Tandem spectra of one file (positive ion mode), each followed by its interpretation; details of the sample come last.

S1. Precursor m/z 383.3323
64.020:161|69.071:209 [C5H9+]|81.071:550 [C6H9+]|85.065:205|93.071:246 [C7H9+]|95.086:1000 [C7H11+]|105.071:238 [C8H9+]|107.086:401 [C8H11+]|109.102:525 [C8H13+]|119.086:384 [C9H11+]|121.102:436|123.117:353|133.102:281|135.117:444|137.133:419 [C10H17+]|145.102:193|147.117:354|149.133:532|159.117:266|161.133:412|163.149:213 [C12H19+]|175.149:218|187.149:161|191.180:182|227.180:149|241.196:156|365.321:157 [C27H41+ (loss of H2O)]|383.332:171 [C27H43O+ (precursor)]
Annotation: [M+H-H2O]+, C27H44O2, CC(C)C(=O)CCC(C)C1CCC2C3CC=C4CC(O)CCC4(C)C3CCC12C, 24-oxocholesterol (LMST01010133) [level 2]. Belongs to Lipids and lipid-like molecules > Steroids and steroid derivatives. Elutes at 452 s.

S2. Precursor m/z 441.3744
64.017:302|69.071:186 [C5H9+]|81.071:394 [C6H9+]|93.071:256 [C7H9+]|95.086:946 [C7H11+]|105.070:193 [C8H9+]|107.086:461 [C8H11+]|109.102:603 [C8H13+]|119.086:308 [C9H11+]|121.102:498|123.117:466|133.102:292|135.117:517|137.133:216 [C10H17+]|145.102:149|147.117:296|149.133:312|159.117:218|161.133:375|163.149:195 [C12H19+]|175.149:226|177.164:408 [C13H21+]|189.165:179|191.180:251 [C14H23+]|201.164:169 [C15H21+]|203.181:169 [C15H23+]|219.175:1000 [C15H23O+]|233.191:259 [C16H25O+]
Annotation: C30H48O2, [M+H]+: 22-Hydoxy-2-hopen-1-one or an isomer (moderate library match). CC(C)(O)C1CCC2(C)C1CCC1(C)C2CCC2C3(C)C(=O)C=CC(C)(C)C3CCC21C. Elutes at 453 s.

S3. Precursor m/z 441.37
69.071:355 [C5H9+]|81.071:405 [C6H9+]|93.071:184 [C7H9+]|95.086:1000 [C7H11+]|105.070:189 [C8H9+]|107.086:504 [C8H11+]|109.102:820 [C8H13+]|119.086:396 [C9H11+]|121.102:545|123.117:661|127.112:189|133.102:435|135.117:509|137.133:238 [C10H17+]|145.102:185|147.117:511|149.133:342|159.117:271|161.133:412|163.149:232 [C12H19+]|173.133:217|175.148:214|187.149:276|189.164:372|191.180:232 [C14H23+]|201.164:336 [C15H21+]|203.180:312 [C15H23+]|233.191:709 [C16H25O+]
Annotation: 22-Hydoxy-2-hopen-1-one, C30H48O2, [M+H]+, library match (level 2). SMILES C12(C)CCC3C(C(C)(C)O)CCC3(C)C1CCC1C3(C)C(=O)C=CC(C)(C)C3CCC12C. Elutes at 456 s.

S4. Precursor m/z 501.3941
64.019:221|69.071:195 [C5H9+]|71.050:193 [C4H7O+]|81.070:351 [C6H9+]|93.070:221 [C7H9+]|95.086:995 [C7H11+]|105.070:223 [C8H9+]|107.086:601 [C8H11+]|109.101:623 [C8H13+]|119.086:472 [C9H11+]|121.101:667|123.117:357|133.101:520|135.117:543|145.101:332|147.117:677|149.133:314|159.117:381|161.133:327|163.148:224 [C12H19+]|175.148:249|187.148:294|189.164:515|191.179:1000 [C14H23+]|201.164:444 [C15H21+]|203.179:437 [C15H23+]|215.180:209 [C16H23+]|423.362:212 [C30H47O+ (loss of C2H6O3)]
Annotation: Formula only (level 4): C32H52O4, [M+H]+. Elutes at 459 s.

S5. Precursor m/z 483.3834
69.071:632 [C5H9+]|81.071:441 [C6H9+]|83.086:258 [C6H11+]|95.086:891 [C7H11+]|107.086:391 [C8H11+]|109.102:1000 [C8H13+]|119.086:376 [C9H11+]|121.102:479|123.117:364|133.102:349|135.117:418|145.102:305|147.117:346|149.133:260|159.117:385|161.133:316|171.117:307 [C13H15+]|173.133:358|185.133:223 [C14H17+]|187.149:396|189.164:285|191.180:371|199.149:221 [C15H19+]|239.180:224|253.195:243|271.206:224|423.364:342 [C30H47O+ (loss of C2H4O2)]|441.375:240
Annotation: C32H50O3, [M+H]+: C=C(C)C1CCC2(COC(C)=O)CCC3(C)C(CCC4C5(C)CCC(=O)C(C)(C)C5CCC43C)C12 or an isomer (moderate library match). Belongs to Prenol lipids. Elutes at 459 s.

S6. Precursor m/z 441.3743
69.071:424 [C5H9+]|81.071:408 [C6H9+]|83.086:194 [C6H11+]|93.070:176 [C7H9+]|95.086:1000 [C7H11+]|105.070:146 [C8H9+]|107.086:479 [C8H11+]|109.102:745 [C8H13+]|119.086:418 [C9H11+]|121.102:491|123.117:453|133.102:432|135.117:489|137.133:204 [C10H17+]|145.101:172|147.117:416|149.133:276|159.117:253|161.133:353|163.149:217 [C12H19+]|173.133:198|175.148:245|187.149:271|189.164:339|191.180:193 [C14H23+]|201.164:309 [C15H21+]|203.180:270 [C15H23+]|215.181:148 [C16H23+]
Annotation: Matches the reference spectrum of 22-Hydoxy-2-hopen-1-one. Formula C30H48O2, ion [M+H]+, structure C1CC2C(C(C)(C)O)CCC2(C)C2CCC3C4(C)C(=O)C=CC(C)(C)C4CCC3(C)C12C. May be an in-source fragment of S5. Elutes at 459 s.

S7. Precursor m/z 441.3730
63.961:141|69.070:131 [C5H9+]|81.070:227 [C6H9+]|93.070:126 [C7H9+]|95.086:495 [C7H11+]|107.086:286 [C8H11+]|109.101:376 [C8H13+]|119.086:188 [C9H11+]|121.101:320|123.117:231|133.101:229|135.117:378|145.101:120|147.117:259|149.133:161|159.117:126|161.132:189|163.148:121 [C12H19+]|175.148:158|177.164:199 [C13H21+]|189.164:351|191.179:144 [C14H23+]|201.164:172 [C15H21+]|203.180:123 [C15H23+]|207.174:236|219.174:769 [C15H23O+]|233.191:166 [C16H25O+]|441.374:1000 [C30H49O2+ (precursor)]
Annotation: Formula C30H48O2, ion [M+H]+. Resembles 22-Hydoxy-2-hopen-1-one (CC12CCC3C(C(C)(C)O)CCC3(C)C1CCC1C3(C)C(=O)C=CC(C)(C)C3CCC12C) but not peak for peak; possibly an isomer. Co-elutes with S5, which gives this ion as a fragment: possibly formed in the source. Elutes at 463 s.

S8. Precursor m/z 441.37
63.961:236|69.070:199 [C5H9+]|81.070:370 [C6H9+]|83.050:527|93.070:276 [C7H9+]|95.086:985 [C7H11+]|107.086:622 [C8H11+]|109.101:810 [C8H13+]|119.086:552 [C9H11+]|121.101:697|123.117:449|133.101:553|135.117:1000|137.132:201 [C10H17+]|147.117:547|149.133:431|161.133:317|163.148:272 [C12H19+]|175.148:279|187.149:183|189.164:607|190.167:260|191.180:671 [C14H23+]|192.183:463|201.164:247 [C15H21+]|203.180:970 [C15H23+]|204.183:813|219.175:187 [C15H23O+]
Annotation: C30H48O2, [M+H]+: 22-Hydoxy-2-hopen-1-one or an isomer (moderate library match). CC(C)(O)C1CCC2(C)C1CCC1(C)C2CCC2C3(C)C(=O)C=CC(C)(C)C3CCC21C Alternative with the same formula: Soyaspongenol C (CC1(C)C=CC2(C)CCC3(C)C(=CCC4C5(C)CCC(O)C(C)(CO)C5CCC43C)C2C1). Elutes at 466 s.

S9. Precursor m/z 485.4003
64.022:247|69.070:1000 [C5H9+]|81.070:310 [C6H9+]|83.086:222 [C6H11+]|95.086:479 [C7H11+]|107.086:241 [C8H11+]|109.101:694 [C8H13+]|111.117:318|119.086:208 [C9H11+]|121.101:324|123.117:294|133.101:235|135.117:538|147.117:229|149.132:252|159.116:210|161.132:319|173.133:187|175.148:221|187.148:231|189.163:185|191.179:181 [C14H23+]|201.164:182 [C15H21+]|215.179:204 [C16H23+]|229.195:481|255.210:232|269.226:207|297.257:190
Annotation: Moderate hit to 4,5,9,9,13,20,20-heptamethyl-24-oxahexacyclo[17.3.2.0<1,18>.0<4,17>.0<5,14>.0< 8,13>]tetracos-10-yl acetate, C12C3OCC1(CCC3(C)C)CCC1(C)C2CCC2C3(C)CCC(OC(C)=O)C(C)(C)C3CCC21C; C32H52O3 as [M+H]+. The formula is firmer than the structure. Elutes at 467 s.

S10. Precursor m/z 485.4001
69.071:1000 [C5H9+]|81.071:337 [C6H9+]|83.086:237 [C6H11+]|95.086:669 [C7H11+]|107.086:268 [C8H11+]|109.102:682 [C8H13+]|111.117:282|119.086:242 [C9H11+]|121.102:385|123.117:302|133.101:234|135.117:501|137.133:162 [C10H17+]|147.117:248|149.133:213|159.117:264|161.133:322|173.133:234|175.149:190|187.149:216|189.164:179|191.180:172 [C14H23+]|201.164:158 [C15H21+]|215.180:172 [C16H23+]|229.196:449|241.196:168|255.211:259|269.227:200
Annotation: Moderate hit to 4,5,9,9,13,20,20-heptamethyl-24-oxahexacyclo[17.3.2.0<1,18>.0<4,17>.0<5,14>.0< 8,13>]tetracos-10-yl acetate, C1CC(OC(C)=O)C(C)(C)C2CCC3(C)C(CCC4C5C6OCC5(CCC6(C)C)CCC43C)C12C; C32H52O3 as [M+H]+. The formula is firmer than the structure. (Prenol lipids). Elutes at 469 s.

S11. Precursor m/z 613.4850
55.055:254 [C4H7+]|67.055:164 [C5H7+]|69.071:184 [C5H9+]|81.070:306 [C6H9+]|83.086:333 [C6H11+]|93.070:153 [C7H9+]|95.086:443 [C7H11+]|97.102:888 [C7H13+]|105.070:108 [C8H9+]|107.086:459 [C8H11+]|109.102:428 [C8H13+]|119.086:223 [C9H11+]|121.101:314|123.117:197|125.096:1000 [C8H13O+]|133.101:200|135.117:316|137.132:102 [C10H17+]|147.117:202|149.133:209|159.117:118|161.133:180|171.102:160 [C9H15O3+]|189.112:286 [C9H17O4+]|189.164:159|191.180:441 [C14H23+]|201.164:100 [C15H21+]|203.179:165 [C15H23+]
Annotation: Level 4: C39H64O5 | [M+H]+. Elutes at 471 s.

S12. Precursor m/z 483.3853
69.071:1000 [C5H9+]|81.071:260 [C6H9+]|83.086:287 [C6H11+]|95.086:536 [C7H11+]|97.102:148|107.086:238 [C8H11+]|109.102:564 [C8H13+]|111.117:264|119.086:177 [C9H11+]|121.102:285|123.117:262|133.101:249|135.117:210|145.101:147|147.117:282|149.133:163|159.117:197|161.133:223|173.133:163|175.148:134|187.149:278|189.165:168|201.164:165 [C15H21+]|227.180:160 [C17H23+]|245.191:281|271.206:156|285.222:221|311.238:169
Annotation: Level 3: C32H50O3 | [M+H]+ | C=C(C)C1CCC2(COC(C)=O)CCC3(C)C(CCC4C5(C)CCC(=O)C(C)(C)C5CCC43C)C12 or isomer. Belongs to Lipids and lipid-like molecules > Prenol lipids. Elutes at 475 s.

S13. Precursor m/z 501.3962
69.071:196 [C5H9+]|81.071:628 [C6H9+]|83.086:204 [C6H11+]|93.071:234 [C7H9+]|95.086:1000 [C7H11+]|105.071:231 [C8H9+]|107.086:595 [C8H11+]|109.102:870 [C8H13+]|119.086:563 [C9H11+]|121.102:577|123.117:487|133.102:540|135.117:573|137.133:293 [C10H17+]|145.102:286|147.117:713|149.133:441|159.117:289|161.133:469|163.149:193 [C12H19+]|173.133:321|175.148:240|187.149:370|189.164:625|191.180:804|201.165:491 [C15H21+]|203.180:431 [C15H23+]|215.180:175 [C16H23+]
Annotation: [M+H]+ of C32H52O4; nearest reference CC(=O)OC(C)(C)C1CCC(C)(C2CCC3(C)C2CCC2C4(C)CCC(=O)C(C)(C)C4CCC23C)O1, or a close isomer. Class: Steroids and steroid derivatives. Elutes at 476 s.

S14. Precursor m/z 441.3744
63.984:140|69.071:116 [C5H9+]|81.071:190 [C6H9+]|83.086:112 [C6H11+]|95.086:404 [C7H11+]|97.102:99|107.086:207 [C8H11+]|109.102:275 [C8H13+]|119.086:207 [C9H11+]|121.102:256|123.081:157 [C8H11O+]|123.117:130|133.101:211|135.117:423|147.117:194|149.133:135|159.117:102|161.133:141|163.149:151 [C12H19+]|189.164:753|191.180:152 [C14H23+]|201.164:450 [C15H21+]|203.180:96 [C15H23+]|207.175:720|219.175:1000 [C15H23O+]|220.178:120|423.364:114 [C30H47O+ (loss of H2O)]|441.374:138 [C30H49O2+ (precursor)]
Annotation: [M+H]+ of C30H48O2. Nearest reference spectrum 22-Hydoxy-2-hopen-1-one, C(C)(C)(O)C1CCC2(C)C1CCC1(C)C2CCC2C3(C)C(=O)C=CC(C)(C)C3CCC21C; the fit is partial, so an isomer is as likely. Ambiguous: Soyaspongenol C (CC1(C)C=CC2(C)CCC3(C)C(=CCC4C5(C)CCC(O)C(C)(CO)C5CCC43C)C2C1) fits too. Elutes at 476 s.

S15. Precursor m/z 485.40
69.071:1000 [C5H9+]|81.070:386 [C6H9+]|83.086:238 [C6H11+]|93.070:179 [C7H9+]|95.086:747 [C7H11+]|107.086:378 [C8H11+]|109.102:716 [C8H13+]|111.117:213|119.086:344 [C9H11+]|121.101:512|123.117:346|127.112:175|133.101:359|135.117:474|145.101:156|147.117:399|149.133:260|159.117:293|161.133:369|173.133:227|175.148:156|187.148:229|189.164:300|191.180:359 [C14H23+]|201.164:186 [C15H21+]|203.179:180 [C15H23+]|215.180:166 [C16H23+]|229.195:212
Annotation: C32H52O3, [M+H]+: 4,5,9,9,13,20,20-heptamethyl-24-oxahexacyclo[17.3.2.0<1,18>.0<4,17>.0<5,14>.0< 8,13>]tetracos-10-yl acetate or an isomer (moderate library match). CC(=O)OC1CCC2(C)C(CCC3(C)C2CCC2C4C5OCC4(CCC5(C)C)CCC23C)C1(C)C. Elutes at 477 s.

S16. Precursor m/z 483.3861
69.071:222 [C5H9+]|71.050:310|81.071:262 [C6H9+]|93.071:179 [C7H9+]|95.086:549 [C7H11+]|105.071:177 [C8H9+]|107.086:387 [C8H11+]|109.102:537 [C8H13+]|119.086:399 [C9H11+]|121.102:429|123.118:271|125.097:182|127.112:374 [C8H15O+]|133.102:400|135.118:488|145.102:277|147.117:746|149.133:192|159.117:383|161.133:368|173.133:277|175.149:242|187.149:306|189.165:1000|191.180:292|201.165:404 [C15H21+]|203.180:286 [C15H23+]|215.181:310 [C16H23+]
Annotation: Level 3: C32H50O3 | [M+H]+ | C=C(C)C1CCC2(COC(C)=O)CCC3(C)C(CCC4C5(C)CCC(=O)C(C)(C)C5CCC43C)C12 or isomer. Elutes at 478 s.

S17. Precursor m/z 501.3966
64.019:407|71.050:315 [C4H7O+]|81.071:212|95.086:432 [C7H11+]|105.071:255 [C8H9+]|107.086:380 [C8H11+]|109.102:499 [C8H13+]|119.086:377 [C9H11+]|121.102:400|123.118:265|125.097:365 [C8H13O+]|127.112:394 [C8H15O+]|133.102:457|135.117:470|145.102:260|147.117:951|149.133:176|159.117:346|161.133:263|163.149:144 [C12H19+]|173.133:263|175.149:242|187.149:296|189.165:1000|191.180:570|201.165:341 [C15H21+]|203.181:225 [C15H23+]|215.181:315
Annotation: C32H52O4, [M+H]+: C12CCC3C4(C)CCC(=O)C(C)(C)C4CCC3(C)C1(C)CCC2C1(C)CCC(C(C)(C)OC(C)=O)O1 or an isomer (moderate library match). Elutes at 479 s.

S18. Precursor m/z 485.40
63.958:256|69.071:450 [C5H9+]|81.071:520 [C6H9+]|83.086:206 [C6H11+]|93.071:250 [C7H9+]|95.086:945 [C7H11+]|107.086:615 [C8H11+]|109.102:864 [C8H13+]|119.086:516 [C9H11+]|121.102:726|123.117:414|127.112:206|133.101:462|135.117:879|145.102:225|147.117:638|149.133:541|159.117:331|161.133:525|163.148:202 [C12H19+]|175.149:258|187.149:206|189.164:479|191.180:1000 [C14H23+]|201.165:275 [C15H21+]|203.180:396 [C15H23+]|215.180:199 [C16H23+]|217.196:215 [C16H25+]
Annotation: Formula C32H52O3, ion [M+H]+. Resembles 4,5,9,9,13,20,20-heptamethyl-24-oxahexacyclo[17.3.2.0<1,18>.0<4,17>.0<5,14>.0< 8,13>]tetracos-10-yl acetate (C12CCC3(C)C(CCC4C5C6OCC5(CCC6(C)C)CCC43C)C1(C)CCC(OC(C)=O)C2(C)C) but not peak for peak; possibly an isomer. Class: Lipids and lipid-like molecules / Prenol lipids. Elutes at 481 s.

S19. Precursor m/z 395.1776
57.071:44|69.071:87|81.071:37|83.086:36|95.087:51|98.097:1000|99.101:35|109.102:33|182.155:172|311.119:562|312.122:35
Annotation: Unknown. Elutes at 483 s.

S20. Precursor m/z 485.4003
63.909:126|69.071:245 [C5H9+]|81.071:383 [C6H9+]|83.086:119 [C6H11+]|93.071:170 [C7H9+]|95.086:691 [C7H11+]|105.071:159 [C8H9+]|107.086:437 [C8H11+]|109.102:650 [C8H13+]|119.086:301 [C9H11+]|121.102:552|123.117:298|133.102:360|135.117:599|137.133:130 [C10H17+]|147.117:406|149.133:377|159.117:134|161.133:318|163.149:169 [C12H19+]|173.133:117|175.149:173|189.164:300|191.180:1000 [C14H23+]|201.165:167 [C15H21+]|203.180:279 [C15H23+]|215.179:125 [C16H23+]|217.196:192 [C16H25+]
Annotation: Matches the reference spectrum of 4,5,9,9,13,20,20-heptamethyl-24-oxahexacyclo[17.3.2.0<1,18>.0<4,17>.0<5,14>.0< 8,13>]tetracos-10-yl acetate. Formula C32H52O3, ion [M+H]+, structure CC(=O)OC1CCC2(C)C(CCC3(C)C2CCC2C4C5OCC4(CCC5(C)C)CCC23C)C1(C)C. No standard was run, so an isomer is possible. (Lipids and lipid-like molecules > Prenol lipids). Elutes at 485 s.

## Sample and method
Sample origin: Euphorbiaceae
MS platform: Q-Exactive Plus
Study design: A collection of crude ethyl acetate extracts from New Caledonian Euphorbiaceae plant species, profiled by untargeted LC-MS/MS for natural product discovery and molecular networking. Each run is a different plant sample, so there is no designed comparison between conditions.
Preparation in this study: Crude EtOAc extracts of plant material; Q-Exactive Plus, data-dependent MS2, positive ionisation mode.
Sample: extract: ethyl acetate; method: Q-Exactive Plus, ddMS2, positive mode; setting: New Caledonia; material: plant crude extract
Project: New Caledonian Euphorbiaceae part1
